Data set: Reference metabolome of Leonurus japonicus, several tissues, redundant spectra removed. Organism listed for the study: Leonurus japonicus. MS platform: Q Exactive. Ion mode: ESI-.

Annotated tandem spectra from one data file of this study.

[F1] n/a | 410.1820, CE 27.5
52.051 28
58.915 31
59.014 179 C2H3O2-
59.016 34
61.988 999
69.974 83
78.955 34
78.959 39
99.926 64
116.928 48
147.815 33
164.035 54 C8H6NO3-
196.061 40 C9H10NO4-
229.111 33
238.084 96
337.238 255
350.111 47
-> Ion formula C20H28NO8-; adduct and structure open.

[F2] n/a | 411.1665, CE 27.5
59.014 54 C2H3O2-
81.035 30
83.050 61 C5H7O-
85.066 42 C5H9O-
97.030 22
107.050 36
113.024 22
120.058 32
133.066 36
135.082 292 C9H11O-
187.113 382 C13H15O-
188.116 24
190.100 24
205.123 361 C13H17O2-
206.127 24
231.103 86 C14H15O3- loss of C6H12O6
249.113 999 C14H17O4- loss of C6H10O5
250.117 79
411.166 165 C20H27O9- (precursor)
-> Ion C20H27O9-, likely [M-H]- of C20H28O9; structure open.

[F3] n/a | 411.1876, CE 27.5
55.019 85 C3H3O-
57.035 97 C3H5O-
59.014 662 C2H3O2-
71.014 999 C3H3O2-
72.993 36
73.030 410 C3H5O2-
83.014 175 C4H3O2-
85.030 606 C4H5O2-
87.009 48 C3H3O3-
89.025 168 C3H5O3-
95.014 71 C5H3O2-
97.030 55 C5H5O2-
99.009 140 C4H3O3-
101.025 969 C4H5O3-
111.009 34
113.025 462 C5H5O3-
119.035 70 C4H7O4-
125.024 39
129.020 53 C5H5O4-
134.037 38
143.035 43 C6H7O4-
147.030 32
159.030 90 C6H7O5-
161.046 519 C6H9O5-
193.051 36
249.134 696 C11H21O6- loss of C6H10O5
250.137 45
411.188 601 C17H31O11- (precursor)
-> Ion formula C17H31O11-; adduct and structure open. Class: Fatty Acyls.

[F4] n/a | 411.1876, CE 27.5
55.019 39
57.035 33
59.014 481 C2H3O2-
71.014 631 C3H3O2-
73.030 212 C3H5O2-
83.014 98 C4H3O2-
85.030 288 C4H5O2-
87.009 33
89.025 218 C3H5O3-
95.014 38
97.029 25
99.009 79 C4H3O3-
101.025 477 C4H5O3-
113.025 254 C5H5O3-
119.035 44 C4H7O4-
125.025 37
131.035 32
143.035 31
149.046 33
159.030 58 C6H7O5-
161.046 317 C6H9O5-
279.145 999 C12H23O7- loss of C5H8O4
280.149 62
411.188 137 C17H31O11- (precursor)
-> Ion formula C17H31O11-; adduct and structure open.

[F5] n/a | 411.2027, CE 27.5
59.014 999 C2H3O2-
61.988 28
71.014 295 C3H3O2-
73.030 121 C3H5O2-
83.014 39
85.030 111 C4H5O2-
87.009 42 C3H3O3-
89.025 23
99.009 23
101.025 152 C4H5O3-
113.025 110 C5H5O3-
161.046 158 C6H9O5-
189.129 152 C13H17O-
203.057 22
369.191 49 C19H29O7- loss of C2H2O
-> Ion C21H31O8-, likely [M-H]- of C21H32O8; structure open.
Chance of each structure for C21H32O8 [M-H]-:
29% CC(=O)OCC1OC(OC(C)C=CC2C(C)=CC(=O)CC2(C)C)C(O)C(O)C1O
3% CC(=O)OC1C(OC(C)C=CC2C(C)=CC(=O)CC2(C)C)OC(CO)C(O)C1O (in silico)
68% none of these

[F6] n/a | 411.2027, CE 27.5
71.014 32
73.030 21
99.009 999 C4H3O3-
131.035 392 C5H7O4-
249.150 35
379.176 40 C20H27O7- loss of CH4O
-> Best ion formula, uncertain: C21H31O8-.

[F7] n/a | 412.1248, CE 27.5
57.034 26
59.014 169 C2H3O2-
71.014 109 C3H3O2-
72.993 21
73.029 28
85.030 112 C4H5O2-
89.024 75 C3H5O3-
96.961 74
101.024 59 C4H5O3-
113.025 60 C5H5O3-
118.981 42
119.035 27
120.996 46
122.037 189 C7H6O2-•
133.029 22
135.045 102 C8H7O2-
150.032 41
161.024 44 C9H5O3-
164.048 811 C9H8O3-•
165.056 999 C9H9O3-
166.059 41
177.056 27
179.035 99 C9H7O4-
189.056 22
204.013 33
369.119 224 C17H21O9- loss of HNCO
369.201 28
370.121 48
-> Best formula C18H23NO10 as [M-H]-; not identified further.

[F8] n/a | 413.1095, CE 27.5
59.014 32
71.014 23
81.035 36
83.014 78 C4H3O2-
123.045 54 C7H7O2-
125.025 21
149.025 38
151.004 21
165.056 76 C9H9O3-
167.035 128 C8H7O4-
191.035 27
193.014 126 C9H5O5-
205.051 44 C11H9O4-
209.046 999 C10H9O5-
210.049 61
233.046 20
413.109 99 C18H21O11- (precursor)
-> Ion C18H21O11-, likely [M-H]- of C18H22O11; structure open. Class: Organooxygen compounds.
Chance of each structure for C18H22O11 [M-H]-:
11% CC(=O)OCC1OC(Oc2cc(O)c(C(C)=O)c(O)c2C(C)=O)C(O)C(O)C1O (in silico)
89% none of these

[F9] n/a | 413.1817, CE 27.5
59.014 999 C2H3O2-
71.014 53 C3H3O2-
73.030 24
85.030 30
101.025 55 C4H5O3-
113.025 34
161.046 48 C6H9O5-
255.090 27
353.160 56 C18H25O7- loss of C2H4O2
-> Ion formula C20H29O9-; adduct and structure open.

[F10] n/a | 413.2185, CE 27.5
59.014 999 C2H3O2-
71.014 36
73.029 34
85.030 108 C4H5O2-
99.009 35
101.025 22
149.065 21
191.020 25
-> Ion formula C21H33O8-; adduct and structure open.

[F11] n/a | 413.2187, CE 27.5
59.014 999 C2H3O2-
-> Ion C21H33O8-, likely [M-H]- of C21H34O8; structure open.
Chance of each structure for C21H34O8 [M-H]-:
10% CC(=O)OC1C(OC(C)CCC2C(C)=CC(=O)CC2(C)C)OC(CO)C(O)C1O (in silico)
90% none of these

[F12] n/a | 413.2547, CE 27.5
59.014 999 C2H3O2-
133.030 29
135.045 24
161.025 83 C9H5O3-
-> Ion C22H37O7-, likely [M-H]- of C22H38O7; structure open.

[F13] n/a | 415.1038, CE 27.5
59.014 163 C2H3O2-
71.014 142 C3H3O2-
85.030 41 C4H5O2-
109.030 123 C6H5O2-
145.030 999 C9H5O2-
146.038 162 C9H6O2-•
159.045 78 C10H7O2-
161.025 69 C9H5O3-
173.025 68
175.040 44 C10H7O3-
190.028 88
203.035 51 C11H7O4-
204.043 216 C11H8O4-•
205.051 262 C11H9O4-
217.050 47 C12H9O4- loss of C9H10O5
219.030 49 C11H7O5- loss of C10H12O4
219.066 597 C12H11O4- loss of C9H8O5
229.014 48
232.038 92
247.061 129 C13H11O5- loss of C8H8O4
281.046 107 C16H9O5- loss of C5H10O4
299.186 65
339.089 48 C19H15O6- loss of C2H4O3
356.090 73
371.114 671 C20H19O7- loss of CO2
372.116 73
383.077 123 C20H15O8- loss of CH4O
415.106 48 C21H19O9- (precursor)
-> Ion C21H19O9-, likely [M-H]- of C21H20O9; structure open.

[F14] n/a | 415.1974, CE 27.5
57.034 28
59.014 999 C2H3O2-
71.014 570 C3H3O2-
73.030 47 C3H5O2-
74.991 26
83.014 24
85.030 273 C4H5O2-
87.009 43 C3H3O3-
89.025 681 C3H5O3-
95.014 48 C5H3O2-
101.025 290 C4H5O3-
113.025 222 C5H5O3-
119.035 230 C4H7O4-
131.036 25
135.046 35
136.992 26
143.035 38
147.118 44 C11H15-
149.045 27
161.046 58 C6H9O5-
173.134 131 C13H17-
179.035 25
179.056 106 C6H11O6-
191.020 26
209.067 48 C7H13O7-
415.194 32 C20H31O9- (precursor)
-> Ion C20H31O9-, likely [M-H]- of C20H32O9; structure open.

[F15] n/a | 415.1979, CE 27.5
55.019 46 C3H3O-
57.035 105 C3H5O-
59.014 999 C2H3O2-
71.014 827 C3H3O2-
71.050 127 C4H7O-
73.030 204 C3H5O2-
83.014 83 C4H3O2-
85.030 350 C4H5O2-
87.009 69 C3H3O3-
89.024 475 C3H5O3-
95.014 55 C5H3O2-
99.009 56 C4H3O3-
101.025 543 C4H5O3-
113.025 342 C5H5O3-
119.035 248 C4H7O4-
123.082 221 C8H11O-
135.118 37
143.035 46
145.051 86
149.097 29
159.030 51
161.046 228
179.056 33
191.144 134 C13H19O-
211.097 173
235.082 45
235.134 85 C14H19O3- loss of C6H12O6
415.197 689 C20H31O9- (precursor)
-> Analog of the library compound (CC(CCC1C(C(=O)O)=CC(=O)CC1(C)C)OC1OC(CO)C(O)C(O)C1O); mass difference +14.0157, +CH2. So [M-H]- of C20H32O9. Likely change: one more CH2 (methylated form or homolog). The link is tentative.

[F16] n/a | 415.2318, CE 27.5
74.991 62 C2H3OS-
77.007 811 C2H5OS-
78.959 38
110.985 26
149.097 20
163.113 29
187.113 21
309.223 26
337.218 999 C23H29O2- loss of C2H6OS
338.221 140
415.232 116 C25H35O3S- (precursor)
-> Ion formula C25H35O3S-; adduct and structure open.

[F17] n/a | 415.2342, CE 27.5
57.034 26
59.014 999 C2H3O2-
61.988 28
71.014 654 C3H3O2-
73.030 53 C3H5O2-
83.014 28
85.030 182 C4H5O2-
87.009 22
89.025 688 C3H5O3-
95.014 34
101.024 277 C4H5O3-
113.025 219 C5H5O3-
119.035 229 C4H7O4-
131.035 30
143.035 34
161.046 65 C6H9O5-
179.056 60 C6H11O6-
191.019 24
193.006 34
211.098 59 C11H15O4-
-> Ion formula C21H35O8-; adduct and structure open. Class: Prenol lipids.

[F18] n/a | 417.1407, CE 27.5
57.034 122 C3H5O-
59.014 91 C2H3O2-
71.014 49 C3H3O2-
75.009 25
83.014 24
85.030 999 C4H5O2-
86.033 26
111.009 51 C5H3O3-
129.020 124 C5H5O4-
147.030 139 C5H7O5-
173.009 27
191.020 360 C6H7O7-
209.031 21
417.141 44 C18H25O11- (precursor)
-> Ion C18H25O11-, likely [M-H]- of C18H26O11; structure open.

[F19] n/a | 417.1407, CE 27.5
57.034 122 C3H5O-
59.014 96 C2H3O2-
71.014 47 C3H3O2-
72.993 20
75.009 25
83.014 27
84.022 20
85.030 999 C4H5O2-
86.033 21
111.009 47 C5H3O3-
129.019 93 C5H5O4-
147.030 132 C5H7O5-
173.010 22
191.020 323 C6H7O7-
417.143 45 C18H25O11- (precursor)
-> Ion C18H25O11-, likely [M-H]- of C18H26O11; structure open.

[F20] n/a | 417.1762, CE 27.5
59.014 999 C2H3O2-
71.014 234 C3H3O2-
73.030 46 C3H5O2-
83.014 21
85.030 79 C4H5O2-
89.024 176 C3H5O3-
101.025 152 C4H5O3-
113.025 107 C5H5O3-
119.035 81 C4H7O4-
123.046 23
135.045 37
161.025 58 C9H5O3-
161.046 162 C6H9O5-
177.092 52 C11H13O2-
179.035 30
179.056 32
243.056 23
254.037 50
357.156 175 C17H25O8- loss of C2H4O2
358.161 22
417.181 21 C19H29O10- (precursor)
-> Ion formula C19H29O10-; adduct and structure open.

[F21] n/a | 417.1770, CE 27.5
57.034 142 C3H5O-
59.014 999 C2H3O2-
61.988 83
71.014 699 C3H3O2-
72.993 79 C2HO3-
73.029 135 C3H5O2-
83.014 117 C4H3O2-
85.030 405 C4H5O2-
87.009 88 C3H3O3-
89.025 152 C3H5O3-
99.009 155 C4H3O3-
101.024 268 C4H5O3-
112.988 129 C4HO4-
113.025 153 C5H5O3-
121.030 126 C7H5O2-
142.999 114 C5H3O5-
161.046 252 C6H9O5-
173.009 153 C6H5O6-
174.017 361 C6H6O6-•
193.125 90
211.134 180 C12H19O3-
221.120 80 C13H17O3- loss of C6H12O7
299.164 84
301.202 78 C16H29O5- loss of C3O5
307.116 100
343.155 116
361.164 104
367.141 392 C18H23O8- loss of CH6O2
-> Ion formula C19H29O10-; adduct and structure open.

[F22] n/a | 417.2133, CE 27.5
59.014 999 C2H3O2-
69.041 44
69.045 20
71.014 154 C3H3O2-
73.029 38
85.030 36
89.025 33
101.025 68 C4H5O3-
113.025 37
161.046 39
301.202 42 C16H29O5- loss of C4H4O4
-> Formula only (level 4): ion C20H33O9-; adduct uncertain.
